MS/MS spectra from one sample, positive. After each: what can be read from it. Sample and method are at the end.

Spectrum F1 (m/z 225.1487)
strong (>30%): 85.0286 [C4H5O2+] 123.1171 [C9H15+] 149.0962 [C10H13O+ (loss of C3H8O2)] 207.1381 [C13H19O2+ (loss of H2O)] 225.1486 [C13H21O3+ (precursor)]
medium (5-30%): 107.0856 [C8H11+] 119.0856 [C9H11+] 121.1012 [C9H13+] 123.0804 [C8H11O+] 125.0601 [C7H9O2+] 133.1012 [C10H13+ (loss of C3H8O3)] 137.0963 [C9H13O+ (loss of C4H8O2)] 165.0915 [C10H13O2+ (loss of C3H8O)] 189.1275 [C13H17O+ (loss of 2 H2O)]
Call: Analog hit: Walleminone | C=C1CC(O)C(O)C(C)C(=O)CC2C1CC2(C)C | [M+H]+ | delta -28.0313 | -C2H4. 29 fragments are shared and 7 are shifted. Formula C13H20O3, [M+H]+. The scaffold is a hypothesis. Eluted at 6.0 min.

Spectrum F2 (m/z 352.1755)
strong (>30%): 271.1332 [C17H19O3+ (loss of CH7NO3)] 275.1281 [C16H19O4+ (loss of C2H7NO2)] 289.1440 [C17H21O4+ (loss of CH5NO2)] 317.1385 [C18H21O5+ (loss of H2O + NH3)] 335.1491 [C18H23O6+ (loss of NH3)] 352.1784 [C18H26NO6+ (precursor)]
medium (5-30%): 131.0490 [C9H7O+] 229.1221 [C15H17O2+] 243.1378 [C16H19O2+] 257.1164 299.1283 [C18H19O4+ (loss of 2 H2O + NH3)] 299.1644 317.1753 335.1858
Call: Ion formula C18H26NO6+; adduct and structure open. Eluted at 6.1 min.

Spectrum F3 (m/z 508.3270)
strong (>30%): 110.0965 [C7H12N+] 490.3167 [C28H44NO6+ (loss of H2O)] 508.3279 [C28H46NO7+ (precursor)]
medium (5-30%): 434.3275 [C26H44NO4+ (loss of C2H2O3)] 472.3058 [C28H42NO5+ (loss of 2 H2O)]
weak (<5%): 81.0701 93.0701 [C7H9+] 95.0856 105.0701 109.0648 [C7H9O+] 150.1280 416.3177 454.2938 473.1738
Call: Ion formula C28H46NO7+; adduct and structure open. Eluted at 6.2 min.

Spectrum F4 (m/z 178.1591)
strong (>30%): 94.0653 [C6H8N+ (loss of C6H12)]
medium (5-30%): 85.1014 [C6H13+ (loss of C6H7N)] 178.1592 [C12H20N+ (precursor)]
Call: C12H20N+; most likely C12H19N as [M+H]+. No structure assigned. Eluted at 6.4 min.

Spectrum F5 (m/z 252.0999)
strong (>30%): 147.0572 [C7H12ClO+] 170.1258 175.0522 [C8H12ClO2+ (loss of C2H7NO2)] 235.0735 [C10H16ClO4+ (loss of NH3)]
medium (5-30%): 93.0700 [C7H9+] 111.0806 [C7H11O+] 121.0647 [C8H9O+] 134.1046 139.0756 [C8H11O2+] 152.1153 169.1226 [C10H17O2+ (loss of H2ClNO2)] 175.0740 176.1156 234.1561
Call: C10H19ClNO4+; most likely C10H15ClO4 as [M+NH4]+. No structure assigned. Eluted at 6.5 min.

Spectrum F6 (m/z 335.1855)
strong (>30%): 133.1010 [C10H13+] 299.1646 [C19H23O3+ (loss of 2 H2O)] 317.1375 317.1754 [C19H25O4+ (loss of H2O)] 318.1697 335.1853 [C19H27O5+ (precursor)]
medium (5-30%): 95.0857 [C7H11+] 107.0857 [C8H11+] 145.1014 [C11H13+] 171.1170 [C13H15+] 211.1481 [C16H19+] 271.1337 [C17H19O3+ (loss of C2H8O2)] 271.1693 [C18H23O2+ (loss of CH2O2 + H2O)] 289.1444 [C17H21O4+ (loss of C2H6O)]
Call: Ion formula C19H27O5+; adduct and structure open. Eluted at 6.7 min.

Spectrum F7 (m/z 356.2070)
strong (>30%): 275.1646 [C17H23O3+ (loss of CH7NO3)] 285.1855 293.1747 [C17H25O4+ (loss of CH5NO2)] 303.1595 [C18H23O4+ (loss of 2 H2O + NH3)] 321.1700 [C18H25O5+ (loss of H2O + NH3)] 339.1804 [C18H27O6+ (loss of NH3)]
medium (5-30%): 257.1546 [C17H21O2+ (loss of CH9NO4)] 279.1609 285.1494 [C18H21O3+ (loss of H9NO3)] 293.1385 [C16H21O5+ (loss of C2H9NO)] 303.1962 321.1341 321.2065 339.1438
Call: C18H30NO6+; most likely C18H26O6 as [M+NH4]+. No structure assigned. Eluted at 6.9 min.

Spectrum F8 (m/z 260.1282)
strong (>30%): 106.0865 [C4H12NO2+] 200.1071 [C13H14NO+ (loss of C2H4O2)] 242.1177 [C15H16NO2+ (loss of H2O)] 260.1282 [C15H18NO3+ (precursor)]
medium (5-30%): 88.0760 [C4H10NO+] 95.0857 [C7H11+] 99.0443 [C5H7O2+] 125.0600 [C7H9O2+] 142.0865 [C7H12NO2+] 199.1337 202.0858 [C12H12NO2+ (loss of C3H6O)] 224.1080 [C15H14NO+ (loss of 2 H2O)] 225.1490 242.1752
Call: C15H18NO3+; most likely C15H17NO3 as [M+H]+. No structure assigned. Eluted at 7.0 min.

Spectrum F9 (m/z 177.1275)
strong (>30%): 95.0856 [C7H11+ (loss of C5H6O)] 119.0856 [C9H11+ (loss of C3H6O)] 159.1170 [C12H15+ (loss of H2O)] 177.1275 [C12H17O+ (precursor)]
medium (5-30%): 93.0700 [C7H9+ (loss of C5H8O)] 105.0700 [C8H9+ (loss of C4H8O)] 107.0854 [C8H11+ (loss of C4H6O)] 109.0646 [C7H9O+ (loss of C5H8)] 117.0701 [C9H9+ (loss of C3H8O)] 121.0650 [C8H9O+ (loss of C4H8)] 128.9509 131.0856 [C10H11+ (loss of C2H6O)] 133.1013 [C10H13+ (loss of C2H4O)] 135.1171 [C10H15+ (loss of C2H2O)]
Call: Ion formula C12H17O+; adduct and structure open. Eluted at 7.4 min.

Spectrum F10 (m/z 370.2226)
strong (>30%): 335.1857 [C19H27O5+ (loss of H2O + NH3)]
medium (5-30%): 95.0495 [C6H7O+] 205.1229 [C13H17O2+] 233.1180 251.1282 [C14H19O4+] 271.1695 [C18H23O2+ (loss of CH9NO4)] 289.1797 [C18H25O3+ (loss of CH7NO3)] 299.1643 [C19H23O3+ (loss of H9NO3)] 307.1907 [C18H27O4+ (loss of CH5NO2)] 317.1750 [C19H25O4+ (loss of 2 H2O + NH3)] 335.1506 353.1583 353.1967 [C19H29O6+ (loss of NH3)] 370.2209 [C19H32NO6+ (precursor)]
Call: C19H32NO6+; most likely C19H28O6 as [M+NH4]+. No structure assigned. Eluted at 7.6 min.

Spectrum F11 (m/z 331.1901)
strong (>30%): 203.1069 [C13H15O2+] 277.2165 295.2269 331.1891 [C20H27O4+ (precursor)]
medium (5-30%): 81.0701 [C6H9+] 93.0699 [C7H9+] 95.0857 [C7H11+] 113.0961 [C7H13O+] 121.1013 [C9H13+] 139.1120 [C9H15O+] 159.1167 [C12H15+] 165.1272 [C11H17O+] 171.0804 [C12H11O+] 313.1793 [C20H25O3+ (loss of H2O)]
Call: Ion formula C20H27O4+; adduct and structure open. Eluted at 8.2 min.

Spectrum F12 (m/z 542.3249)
strong (>30%): 104.1071 [C5H14NO+] 184.0736 [C5H15NO4P+] 542.3294 [C28H49NO7P+ (precursor)]
medium (5-30%): 86.0965 [C5H12N+] 89.0599 109.0649 [C7H9O+] 109.1012 [C8H13+] 124.9999 [C2H6O4P+] 133.0861 133.1012 [C10H13+] 139.0155 [C3H8O4P+] 327.2017 354.1906 524.3165
Call: lysophosphatidylcholine; LPC 20:5; C28H48NO7P; [M+H]+. Eluted at 9.8 min.

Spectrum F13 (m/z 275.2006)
strong (>30%): 257.1538 257.1902 [C18H25O+ (loss of H2O)] 275.2007 [C18H27O2+ (precursor)]
medium (5-30%): 95.0858 [C7H11+] 133.1014 [C10H13+] 145.1012 [C11H13+] 159.1171 [C12H15+] 173.0962 [C12H13O+] 173.1328 [C13H17+] 187.1115 [C13H15O+ (loss of C5H12O)] 197.1331 [C15H17+ (loss of C3H10O2)] 201.1272 [C14H17O+ (loss of C4H10O)] 215.1434 [C15H19O+ (loss of C3H8O)] 229.1588 [C16H21O+ (loss of C2H6O)]
Call: Ion formula C18H27O2+; adduct and structure open. Eluted at 10.0 min.

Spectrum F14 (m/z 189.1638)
strong (>30%): 119.0856 [C9H11+ (loss of C5H10)] 133.1014 [C10H13+ (loss of C4H8)] 147.1171 [C11H15+ (loss of C3H6)] 189.1637 [C14H21+ (precursor)]
medium (5-30%): 95.0856 [C7H11+ (loss of C7H10)] 105.0696 [C8H9+ (loss of C6H12)] 118.9489 120.9648 121.9726 131.0856 [C10H11+ (loss of C4H10)] 143.0858 145.1011 [C11H13+ (loss of C3H8)] 161.1329 [C12H17+ (loss of C2H4)] 171.1170
Call: Ion formula C14H21+; adduct and structure open. Eluted at 10.0 min.

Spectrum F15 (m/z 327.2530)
strong (>30%): 81.0701 [C6H9+] 85.1013 [C6H13+] 93.0701 [C7H9+] 95.0856 [C7H11+] 98.9842 113.0962 [C7H13O+] 121.1012 [C9H13+] 139.1118 [C9H15O+] 147.1168 [C11H15+] 165.1277 [C11H17O+] 183.1382 [C11H19O2+] 277.2163 [C18H29O2+ (loss of CH6O2)] 295.2270 [C18H31O3+ (loss of CH4O)] 309.2430 [C19H33O3+ (loss of H2O)]
Call: C19H35O4+; most likely C19H34O4 as [M+H]+. No structure assigned. Class: Fatty Acyls. Eluted at 10.2 min.

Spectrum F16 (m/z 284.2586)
strong (>30%): 81.0701 [C6H9+] 83.0857 [C6H11+] 95.0856 [C7H11+] 97.1013 [C7H13+] 109.1013 [C8H13+] 123.1169 [C9H15+] 141.1274 [C9H17O+] 231.2109 [C17H27+ (loss of 2 H2O + NH3)] 249.2214 [C17H29O+ (loss of H2O + NH3)] 267.2319 [C17H31O2+ (loss of NH3)] 284.2605 [C17H34NO2+ (precursor)]
medium (5-30%): 93.0701 [C7H9+] 111.1169 [C8H15+] 133.1012 [C10H13+]
Call: Ion formula C17H34NO2+; adduct and structure open. Eluted at 10.3 min.

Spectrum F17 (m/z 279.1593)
strong (>30%): 81.0701 [C6H9+] 95.0856 [C7H11+] 97.1012 [C7H13+] 107.0857 [C8H11+] 121.1012 [C9H13+] 125.0962 [C8H13O+] 149.0236 [C8H5O3+] 219.1747 247.1694
medium (5-30%): 135.1169 [C10H15+] 141.1276 [C9H17O+] 153.0912 [C9H13O2+] 203.1279 [C10H19O4+ (loss of C6H4)] 261.2209
Call: C16H23O4+; most likely C16H22O4 as [M+H]+. No structure assigned. Eluted at 10.3 min.

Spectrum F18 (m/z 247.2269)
strong (>30%): 85.1014 [C6H13+] 89.0599 107.0704 [C4H11O3+] 124.0871
medium (5-30%): 229.1592
weak (<5%): 81.0701 95.0855 105.0698 133.1013 145.1012 159.1172 171.1382 187.1481 201.1644
Call: C14H31O3+; most likely C14H30O3 as [M+H]+. No structure assigned. Eluted at 10.5 min.
Chance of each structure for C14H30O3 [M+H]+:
2-(2-decoxyethoxy)ethanol, CCCCCCCCCCOCCOCCO 37%
not listed 63%

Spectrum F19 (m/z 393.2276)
strong (>30%): 149.0235 [C8H5O3+]
medium (5-30%): 89.0600 95.0853 [C7H11+] 109.1012 [C8H13+] 115.0755 [C6H11O2+] 167.0340 [C8H7O4+] 375.2720
weak (<5%): 81.0701 [C6H9+] 107.0856 [C8H11+] 119.0857 121.1013 133.1013 153.0911 313.2344
Call: C22H33O6+; most likely C22H32O6 as [M+H]+. No structure assigned. Eluted at 10.7 min.

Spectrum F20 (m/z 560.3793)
strong (>30%): 87.0442 [C4H7O2+] 103.0391 [C4H7O3+]
medium (5-30%): 85.1014 [C6H13+] 89.0598 [C4H9O2+] 121.0650 [C8H9O+] 131.0704 [C6H11O3+] 133.0860 [C6H13O3+] 135.0804 [C9H11O+] 147.0654 [C6H11O4+] 165.0911 [C10H13O2+] 175.0967 [C8H15O4+] 247.2058 [C17H27O+] 291.2321 [C19H31O2+] 417.2126 [C20H33O9+]
Call: Ion formula C29H54NO9+; adduct and structure open. Eluted at 10.7 min.

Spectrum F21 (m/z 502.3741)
strong (>30%): 89.0599 121.0649 [C8H9O+] 133.0861 165.0912 [C10H13O2+] 291.2322 359.2069 [C18H31O7+]
medium (5-30%): 85.1014 [C6H13+] 135.0806 [C9H11O+] 147.0807 [C10H11O+] 149.0964 [C10H13O+] 177.1127 209.1175 [C12H17O3+] 247.2062 [C17H27O+] 485.3474 [C27H49O7+ (loss of NH3)]
Call: Ion formula C27H52NO7+; adduct and structure open. Eluted at 10.8 min.

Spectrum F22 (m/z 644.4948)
strong (>30%): 89.0599 [C4H9O2+] 133.0861 [C6H13O3+]
medium (5-30%): 87.0443 [C4H7O2+] 177.1126 [C8H17O4+] 459.2789
weak (<5%): 131.0701 [C6H11O3+] 147.1167 175.0959 221.1395 283.1740 319.3698 371.2275 415.2531 570.7850
Call: C32H70NO11+; most likely C32H66O11 as [M+NH4]+. No structure assigned. Class: Organooxygen compounds. Eluted at 10.8 min.
Chance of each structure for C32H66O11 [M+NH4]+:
CCCCCCCCCCCCOCCOCCOCCOCCOCCOCCOCCOCCOCCOCCO 37%
CC(C)CC(C)CC(CC(C)C)OCCOCCOCCOCCOCCOCCOCCOCCOCCOCCO 6%
CCCCCCCCCCC(C)OCCOCCOCCOCCOCCOCCOCCOCCOCCOCCO (in silico) 4%
not listed 53%

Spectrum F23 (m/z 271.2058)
strong (>30%): 271.2058 [C19H27O+ (precursor)]
medium (5-30%): 175.1117 [C12H15O+ (loss of C7H12)] 183.1171 [C14H15+ (loss of C5H12O)] 187.1120 [C13H15O+ (loss of C6H12)] 189.1276 [C13H17O+ (loss of C6H10)] 197.1317 [C15H17+ (loss of C4H10O)] 201.1274 [C14H17O+ (loss of C5H10)] 253.1954 [C19H25+ (loss of H2O)]
weak (<5%): 109.1013 [C8H13+] 121.1012 [C9H13+] 145.1012 [C11H13+] 155.0857 [C12H11+] 159.1173 [C12H15+] 215.1427 [C15H19O+ (loss of C4H8)]
Call: Ion formula C19H27O+; adduct and structure open. Eluted at 11.0 min.

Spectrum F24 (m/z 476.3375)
strong (>30%): 133.1012 [C10H13+] 135.1167 [C10H15+] 175.1484 [C13H19+] 193.1590 [C13H21O+] 381.3005 [C23H41O4+ (loss of C5H5NO)]
medium (5-30%): 81.0700 [C6H9+] 95.0855 [C7H11+] 99.0442 [C5H7O2+] 107.0857 [C8H11+] 109.1013 [C8H13+] 117.0547 [C5H9O3+] 119.0858 [C9H11+] 229.1797 [C13H25O3+] 412.1245
Call: Ion formula probably C28H46NO5+. Eluted at 11.2 min.

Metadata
Source given for the study: environmental samples
Acquired on: Q Exactive
Study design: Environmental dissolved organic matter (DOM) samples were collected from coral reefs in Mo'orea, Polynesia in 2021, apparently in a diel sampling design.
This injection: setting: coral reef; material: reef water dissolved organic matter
Study: Moorea2021 Diel PearlJam Recharge
MassIVE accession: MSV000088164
